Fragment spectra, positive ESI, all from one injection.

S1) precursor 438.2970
266.284:100[C18H36N+] 284.294:25[C18H38NO+] 267.287:19 155.010:10[C3H8O5P+] 438.296:9[C21H45NO6P+ (precursor)] 364.259:7[C18H39NO4P+ loss of C3H6O2] 285.297:6 420.285:6[C21H43NO5P+ loss of H2O]
Assignment: LPE O-16:1, C21H44NO6P, [M+H]+ (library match). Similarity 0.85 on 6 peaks. tR 531 s.

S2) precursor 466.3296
294.315:100[C20H40N+] 312.326:24[C20H42NO+] 295.318:21 466.328:12[C23H49NO6P+ (precursor)] 392.292:7[C20H43NO4P+ loss of C3H6O2] 155.010:6[C3H8O5P+] 313.330:6 448.316:5[C23H47NO5P+ loss of H2O]
Assignment: Composition C23H49NO6P+; not identified further. Confidence 1.00. tR 578 s.

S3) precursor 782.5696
184.074:100 146.982:79[C2H5NaO4P+] 782.568:64[C42H82NNaO8P+ (precursor)] 723.496:52[C39H73NaO8P+ loss of C3H9N] 599.503:44 600.505:25[C33H72NNaO4P+] 577.522:24 724.496:20 578.528:14 780.550:9 597.488:9 721.480:8 598.489:7[C33H70NNaO4P+] 601.510:6
Assignment: Composition C42H82NNaO8P+; not identified further. Likely class: Glycerophospholipids. Confidence 1.00. tR 729 s.

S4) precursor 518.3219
459.249:100[C21H41NaO7P+ loss of C3H9N] 104.107:26[C5H14NO+] 460.251:20 146.982:20[C2H5NaO4P+] 313.273:18[C19H37O3+] 518.321:13[C24H50NNaO7P+ (precursor)] 184.073:5 314.277:5
Assignment: Lipid LPC 16:0 (C24H50NO7P, [M+Na]+); chains and positions are not fixed. Confidence 0.96. tR 523 s.

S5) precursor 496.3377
184.073:100[C5H15NO4P+] 104.106:18[C5H14NO+] 496.339:12[C24H51NO7P+ (precursor)] 124.999:8[C2H6O4P+] 313.273:7[C19H37O3+] 185.078:6 353.303:4[C22H41O3+]
Assignment: LPC 16:0, C24H50NO7P, [M+H]+; lysophosphatidylcholine by its class-specific fragments. tR 547 s.

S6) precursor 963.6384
482.323:100 341.304:69[C21H41O3+] 483.326:27 464.312:23[C23H47NO6P+] 342.308:15 421.272:8 216.063:6[C5H15NO6P+] 310.311:5[C20H40NO+] 465.314:5 484.328:4
Assignment: Composition C46H97N2O14P2+; not identified further. Likely class: Glycerophospholipids. Confidence 0.95. tR 563 s.

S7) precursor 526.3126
184.073:100[C5H15NO4P+] 341.304:86[C21H41O3+] 342.308:18 155.009:12[C3H8O5P+] 354.299:8[C21H40NO3+] 185.078:8 173.020:7[C3H10O6P+] 125.000:6[C2H6O4P+] 339.288:5[C21H39O3+] 123.120:4
Assignment: Lipid LPS 18:0 (C24H48NO9P, [M+H]+); chains and positions are not fixed. Confidence 0.93. tR 556 s.

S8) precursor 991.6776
496.344:100 497.345:84 184.075:49[C12H10NO+] 991.676:33[C48H101N2O14P2+ (precursor)] 104.108:31 478.330:20 498.346:14 497.074:5 510.355:5 599.439:5 479.333:4
Assignment: Composition C48H101N2O14P2+; not identified further. Likely class: Glycerophospholipids. Confidence 0.98. tR 523 s.

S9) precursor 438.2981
266.284:100[C18H36N+] 284.293:20[C18H38NO+] 267.287:17 438.297:7[C21H45NO6P+ (precursor)] 155.010:6[C3H8O5P+] 285.298:5 364.259:5[C18H39NO4P+ loss of C3H6O2] 420.286:4[C21H43NO5P+ loss of H2O]
Assignment: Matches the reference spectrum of LPE O-16:1: C21H44NO6P, ion [M+H]+. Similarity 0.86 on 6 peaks. tR 532 s.

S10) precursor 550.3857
184.073:100[C5H15NO4P+] 550.386:21[C28H57NO7P+ (precursor)] 104.107:18[C5H14NO+] 185.076:8 124.999:7[C2H6O4P+] 367.320:7[C23H43O3+] 258.111:4
Assignment: Lipid: LPC 20:1 (C28H56NO7P, [M+H]+). tR 580 s.

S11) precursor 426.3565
426.357:100[C25H48NO4+ (precursor)] 367.283:16[C22H39O4+ loss of C3H9N] 144.101:14[C7H14NO2+] 313.273:12[C19H37O3+] 169.026:10 149.132:10[C11H17+] 265.252:8[C18H33O+] 247.238:8 324.321:7 297.203:5 135.115:5 314.275:5 109.100:5[C8H13+] 111.116:5[C8H15+]
Assignment: Composition C25H48NO4+; not identified further. Confidence 0.97. tR 563 s.

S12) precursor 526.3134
341.304:100[C21H41O3+] 184.073:55[C5H15NO4P+] 342.307:29 155.010:25[C3H8O5P+] 354.300:16[C21H40NO3+] 173.022:15 98.985:12[H4O4P+] 285.950:11 229.927:10 524.370:9 506.354:7 106.050:7[C3H8NO3+] 185.075:6 104.105:6
Assignment: Lipid LPS 18:0 (C24H48NO9P, [M+H]+); chains and positions are not fixed. Confidence 0.91. tR 586 s.

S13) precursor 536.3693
184.073:100[C5H15NO4P+] 104.108:23[C5H14NO+] 536.369:15[C27H55NO7P+ (precursor)] 125.000:9[C2H6O4P+] 185.073:5 518.359:5[C27H53NO6P+ loss of H2O]
Assignment: lysophosphatidylcholine; LPC 19:1; C27H54NO7P; [M+H]+. tR 558 s.

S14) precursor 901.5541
339.288:100[C21H39O3+] 169.026:96[C4H10O5P+] 433.271:33 340.290:26 187.037:11[C4H12O6P+] 434.274:9 447.245:9 112.999:9[CH6O4P+] 473.259:8 265.251:6[C18H33O+] 170.028:6 474.266:4
Assignment: Composition C44H87O14P2+; not identified further. Likely class: Glycerophospholipids. This ion alone may not settle the call. Confidence 0.91. tR 589 s.

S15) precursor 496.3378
184.073:100[C5H15NO4P+] 104.107:15[C5H14NO+] 496.336:11[C24H51NO7P+ (precursor)] 185.075:8 353.304:7[C22H41O3+] 354.314:6 313.274:6[C19H37O3+]
Assignment: Lipid: LPC 16:0 (C24H50NO7P, [M+H]+). tR 555 s.

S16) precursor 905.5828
169.025:100[C4H10O5P+] 341.303:73[C21H41O3+] 435.284:24[C22H44O6P+] 342.307:20 339.288:15[C21H39O3+] 436.290:11 433.266:8 170.028:8 187.037:7[C4H12O6P+] 473.264:7[C24H42O7P+] 475.280:6 340.290:6 129.101:4 113.001:4
Assignment: Composition C44H91O14P2+; not identified further. Confidence 0.92. tR 620 s.
Candidates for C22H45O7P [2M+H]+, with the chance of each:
- CCCCCCCCCCCCCCCCCC(=O)OCC(O)COP(=O)(O)OC 30%
- CCCCCCCCCCCCCCCCCC(=O)OC(CO)COP(=O)(O)OC (in silico) 3%
- not listed 67%

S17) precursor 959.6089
480.308:100 339.288:94[C21H39O3+] 481.310:32 462.297:27 184.072:24[C5H15NO4P+] 522.353:22 340.291:21 308.295:8[C20H38NO+] 482.312:8 419.254:7 523.356:7 463.301:6 438.297:6 216.062:5[C5H15NO6P+]
Assignment: Composition C46H93N2O14P2+; not identified further. Confidence 0.97. tR 533 s.

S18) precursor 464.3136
292.299:100[C20H38N+] 310.309:30[C20H40NO+] 293.303:20 464.313:10[C23H47NO6P+ (precursor)] 155.010:8[C3H8O5P+] 390.275:7[C20H41NO4P+ loss of C3H6O2] 311.313:7 446.301:6[C23H45NO5P+ loss of H2O]
Assignment: C23H46NO6P, seen as [M+H]+: LPE O-18:2. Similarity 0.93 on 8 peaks. tR 546 s.

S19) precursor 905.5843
169.026:100[C4H10O5P+] 341.304:98[C21H41O3+] 435.287:25 342.306:19 339.288:17[C21H39O3+] 187.037:14[C4H12O6P+] 473.261:8 113.000:7[CH6O4P+] 436.288:7 475.277:6 170.030:5 267.268:5[C18H35O+] 457.266:4 340.296:4
Assignment: Composition C44H91O14P2+; not identified further. Confidence 0.92. tR 622 s.
Candidates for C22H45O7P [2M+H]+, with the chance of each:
- CCCCCCCCCCCCCCCCCC(=O)OCC(O)COP(=O)(O)OC 30%
- CCCCCCCCCCCCCCCCCC(=O)OC(CO)COP(=O)(O)OC (in silico) 3%
- not listed 67%

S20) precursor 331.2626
119.086:100[C9H11+] 133.102:98 161.133:83[C12H17+] 147.116:73[C11H15+] 105.069:64[C8H9+] 107.085:63[C8H11+] 331.263:62[C22H35O2+ (precursor)] 175.148:60[C13H19+] 131.085:55[C10H11+] 109.101:50[C8H13+] 135.117:40[C10H15+] 203.178:37[C15H23+] 121.101:35[C9H13+] 95.086:32[C7H11+]
Assignment: Composition C22H35O2+; not identified further. Confidence 1.00. tR 668 s.

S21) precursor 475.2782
475.277:100[C22H45NaO7P+ (precursor)] 341.303:53[C21H41O3+] 134.982:33[CH5NaO4P+] 473.262:16 209.019:15 342.306:14 381.295:9[C21H42NaO4+ loss of CH3O3P] 443.255:6[C21H41NaO6P+ loss of CH4O] 176.990:5 457.270:4[C22H43NaO6P+ loss of H2O] 191.013:4 109.104:4 343.310:3 169.027:3
Assignment: C22H45NaO7P+; most likely C22H45O7P as [M+Na]+. No structure assigned. Confidence 0.93. tR 623 s.
Candidates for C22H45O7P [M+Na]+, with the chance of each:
- CCCCCCCCCCCCCCCCCC(=O)OCC(O)COP(=O)(O)OC 50%
- CCCCCCCCCCCCCCCCCC(=O)OC(CO)COP(=O)(O)OC (in silico) 4%
- not listed 46%

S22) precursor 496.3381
184.073:100[C5H15NO4P+] 104.107:14[C5H14NO+] 496.337:14[C24H51NO7P+ (precursor)] 313.274:14[C19H37O3+] 258.109:8[C8H21NO6P+] 124.999:7[C2H6O4P+] 185.077:7 478.325:6[C24H49NO6P+ loss of H2O]
Assignment: Level 3: LPC 16:0 | C24H50NO7P | [M+H]+. tR 545 s.

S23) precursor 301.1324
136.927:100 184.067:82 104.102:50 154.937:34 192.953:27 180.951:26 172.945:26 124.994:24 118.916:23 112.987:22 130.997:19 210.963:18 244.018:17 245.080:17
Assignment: No confident match or formula. tR 571 s.

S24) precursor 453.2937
341.302:100[C21H41O3+] 169.025:92[C4H10O5P+] 112.999:62[CH6O4P+] 342.305:19 187.035:7[C4H12O6P+] 339.286:6[C21H39O3+] 170.028:4
Assignment: C22H46O7P+; most likely C22H45O7P as [M+H]+. No structure assigned. Confidence 0.99. tR 630 s.
Candidates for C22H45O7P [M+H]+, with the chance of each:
- CCCCCCCCCCCCCCCCCC(=O)OCC(O)COP(=O)(O)OC 53%
- CCCCCCCCCCCCCCCCCC(=O)OC(CO)COP(=O)(O)OC (in silico) 3%
- not listed 44%

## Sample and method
Species: Homo sapiens
Mass spectrometer: maXis
Study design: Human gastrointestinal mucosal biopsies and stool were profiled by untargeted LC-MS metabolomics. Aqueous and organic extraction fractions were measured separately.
Method: aqueous extract, maXis
Material: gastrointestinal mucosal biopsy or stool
Data set: Human dataset
MassIVE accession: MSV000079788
